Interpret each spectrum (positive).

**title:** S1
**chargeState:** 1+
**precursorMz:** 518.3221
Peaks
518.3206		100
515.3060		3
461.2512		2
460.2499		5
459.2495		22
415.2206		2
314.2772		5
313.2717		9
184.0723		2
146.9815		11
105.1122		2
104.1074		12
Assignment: Level 3: C24H50NO7P | [M+Na]+ | LPC 16:0 or isomer. Branching and the place of the chain on the backbone are not determined. Elutes at 7.8 min.
Peaks:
- 104.1074: C5H14NO+
- 146.9815: C2H5NaO4P+
- 313.2717: C19H37O3+
- 415.2206: C19H37NaO6P+ (loss of C5H13NO)
- 459.2495: C21H41NaO7P+ (loss of C3H9N)
- 518.3206: C24H50NNaO7P+ (precursor)

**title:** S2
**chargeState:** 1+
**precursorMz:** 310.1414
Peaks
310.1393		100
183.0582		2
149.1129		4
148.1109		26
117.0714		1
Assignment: [M+H]+ of C17H18F3NO: Fluoxetine, CNCCC(Oc1ccc(C(F)(F)F)cc1)c1ccccc1. Confidence 0.91. Elutes at 5.6 min.
Peaks:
- 117.0714: C6H10FO+ (loss of C11H9F2N)
- 148.1109: C10H14N+ (loss of C7H5F3O)
- 310.1393: C17H19F3NO+ (precursor)
Candidates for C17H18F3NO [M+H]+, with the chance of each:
- Fluoxetine, CNCCC(Oc1ccc(C(F)(F)F)cc1)c1ccccc1 0.91
- something else 0.09

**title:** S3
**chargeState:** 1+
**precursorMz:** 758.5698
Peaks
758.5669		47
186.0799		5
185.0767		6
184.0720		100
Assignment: Lipid PC 34:2 (C42H80NO8P, [M+H]+); chains and positions are not fixed. Confidence 0.97. Elutes at 7.9 min.

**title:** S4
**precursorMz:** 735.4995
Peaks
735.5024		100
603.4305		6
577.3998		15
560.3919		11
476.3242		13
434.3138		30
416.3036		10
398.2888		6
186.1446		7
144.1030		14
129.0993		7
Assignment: No confident match or formula. Elutes at 4.2 min.

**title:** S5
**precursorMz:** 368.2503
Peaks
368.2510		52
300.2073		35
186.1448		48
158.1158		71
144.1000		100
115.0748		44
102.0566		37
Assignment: No confident match or formula. Elutes at 4.2 min.

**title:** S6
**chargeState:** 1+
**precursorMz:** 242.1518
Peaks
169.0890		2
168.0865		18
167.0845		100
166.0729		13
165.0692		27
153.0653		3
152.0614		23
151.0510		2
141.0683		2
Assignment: The ion is C16H20NO+. Confidence 1.00. Elutes at 4.8 min.
Peaks:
- 165.0692: C13H9+ (loss of C3H11NO)
- 167.0845: C13H11+ (loss of C3H9NO)

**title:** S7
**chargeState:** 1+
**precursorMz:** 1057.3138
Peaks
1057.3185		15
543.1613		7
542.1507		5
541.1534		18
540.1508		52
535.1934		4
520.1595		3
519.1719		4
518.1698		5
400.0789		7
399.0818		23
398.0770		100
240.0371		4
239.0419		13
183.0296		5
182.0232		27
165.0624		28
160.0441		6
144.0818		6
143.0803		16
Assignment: The ion is C46H54N10NaO14S2+. Confidence 0.95. Elutes at 5.0 min.

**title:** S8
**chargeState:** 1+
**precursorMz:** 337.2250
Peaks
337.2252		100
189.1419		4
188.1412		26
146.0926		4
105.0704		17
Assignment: The ion is C22H29N2O+. Confidence 1.00. Elutes at 4.8 min.
Peaks:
- 105.0704: C8H9+
- 188.1412: C13H18N+ (loss of C9H11NO)
- 337.2252: C22H29N2O+ (precursor)

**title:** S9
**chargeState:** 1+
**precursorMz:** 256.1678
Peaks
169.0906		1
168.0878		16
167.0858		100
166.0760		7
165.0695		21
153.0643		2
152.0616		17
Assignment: The ion is C17H22NO+. Likely class: Benzene and substituted derivatives. Confidence 1.00. Elutes at 4.9 min.
Peaks:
- 167.0858: C13H11+ (loss of C4H11NO)

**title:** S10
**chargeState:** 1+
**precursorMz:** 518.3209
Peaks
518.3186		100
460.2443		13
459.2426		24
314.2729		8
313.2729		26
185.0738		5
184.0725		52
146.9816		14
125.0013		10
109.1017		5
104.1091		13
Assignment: The ion is C24H50NNaO7P+. Confidence 1.00. Elutes at 7.6 min.
Peaks:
- 109.1017: C8H13+
- 146.9816: C2H5NaO4P+
- 313.2729: C19H37O3+
- 460.2443: C20H40NNaO7P+ (loss of C4H10)
- 518.3186: C24H50NNaO7P+ (precursor)

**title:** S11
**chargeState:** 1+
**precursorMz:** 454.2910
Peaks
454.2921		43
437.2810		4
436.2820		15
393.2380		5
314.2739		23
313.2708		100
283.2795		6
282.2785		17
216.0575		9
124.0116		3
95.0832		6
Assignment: Lipid: LPE 16:0 (C21H44NO7P, [M+H]+). Branching and the place of the chain on the backbone are not determined. Elutes at 7.7 min.
Peaks:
- 282.2785: C18H36NO+ (loss of C3H9O6P)
- 313.2708: C19H37O3+ (loss of C2H8NO4P)
- 393.2380: C19H38O6P+ (loss of C2H7NO)
- 436.2820: C21H43NO6P+ (loss of H2O)
- 454.2921: C21H45NO7P+ (precursor)

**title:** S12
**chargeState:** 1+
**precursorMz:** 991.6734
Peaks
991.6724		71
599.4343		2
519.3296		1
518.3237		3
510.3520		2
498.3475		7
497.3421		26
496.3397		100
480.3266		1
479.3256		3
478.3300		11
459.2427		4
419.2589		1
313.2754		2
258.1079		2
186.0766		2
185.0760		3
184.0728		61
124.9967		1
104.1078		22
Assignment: The ion is C48H101N2O14P2+. Likely class: Glycerophospholipids. Confidence 0.98. Elutes at 7.8 min.
Peaks:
- 104.1078: C5H14NO+
- 991.6724: C48H101N2O14P2+ (precursor)

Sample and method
Sample origin: Homo sapiens
MS platform: maXis
Clinical group: cystic fibrosis
Extract: ethyl acetate:methanol:water 2:2:1
Material: lung tissue
Study: Cystic Fibrosis Human lung tissue
MassIVE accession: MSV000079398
